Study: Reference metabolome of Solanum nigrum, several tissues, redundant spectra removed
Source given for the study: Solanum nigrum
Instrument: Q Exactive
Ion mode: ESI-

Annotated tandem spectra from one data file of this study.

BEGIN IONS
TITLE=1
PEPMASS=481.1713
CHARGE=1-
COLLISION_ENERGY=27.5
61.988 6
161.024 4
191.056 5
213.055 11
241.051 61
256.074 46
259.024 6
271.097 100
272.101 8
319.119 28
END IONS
Likely formula C23H30O11 ([M-H]-, ion C23H29O11-). Likely class: Stilbenes. Estimated probability 0.91.
Ranked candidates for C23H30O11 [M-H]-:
COc1cc(C(CO)C(O)c2ccc(OC3OC(CO)C(O)C(O)C3O)c(OC)c2)ccc1O: 0.19
COc1cc(C(O)C(CO)c2ccc(OC3OC(CO)C(O)C(O)C3O)c(OC)c2)ccc1O (in silico): 0.07
none of these: 0.74
Fragment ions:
m/z 319.119 C17H19O6-
m/z 271.097 C16H15O4-
m/z 256.074 C15H12O4-•
m/z 241.051 C14H9O4-
m/z 191.056 C7H11O6-

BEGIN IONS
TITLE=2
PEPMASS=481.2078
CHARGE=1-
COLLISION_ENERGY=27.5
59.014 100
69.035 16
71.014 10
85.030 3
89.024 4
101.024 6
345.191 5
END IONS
Tentative composition C24H33O10-. Estimated probability 0.68.
Fragment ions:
m/z 101.024 C4H5O3-
m/z 89.024 C3H5O3-
m/z 71.014 C3H3O2-
m/z 69.035 C4H5O-
m/z 59.014 C2H3O2-

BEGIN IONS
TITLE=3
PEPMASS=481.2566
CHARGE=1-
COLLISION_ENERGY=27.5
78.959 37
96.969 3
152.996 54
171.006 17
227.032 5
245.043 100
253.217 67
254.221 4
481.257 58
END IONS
lysophosphatidylglycerol; LPG 16:1; C22H43O9P; [M-H]-. Double-bond position and branching are not determined.
Fragment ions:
m/z 481.257 precursor
m/z 171.006 C3H8O6P-
m/z 152.996 C3H6O5P-
m/z 78.959 O3P-

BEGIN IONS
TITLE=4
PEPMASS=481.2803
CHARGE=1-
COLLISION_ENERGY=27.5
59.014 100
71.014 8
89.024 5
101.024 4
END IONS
Likely formula C26H42O8 ([M-H]-, ion C26H41O8-). Estimated probability 0.96.
Fragment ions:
m/z 89.024 C3H5O3-
m/z 71.014 C3H3O2-
m/z 59.014 C2H3O2-

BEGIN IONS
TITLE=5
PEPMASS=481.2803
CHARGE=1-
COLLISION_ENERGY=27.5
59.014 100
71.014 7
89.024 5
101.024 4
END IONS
Likely formula C26H42O8 ([M-H]-, ion C26H41O8-). Estimated probability 0.96.
Fragment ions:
m/z 101.024 C4H5O3-
m/z 89.024 C3H5O3-
m/z 71.014 C3H3O2-
m/z 59.014 C2H3O2-
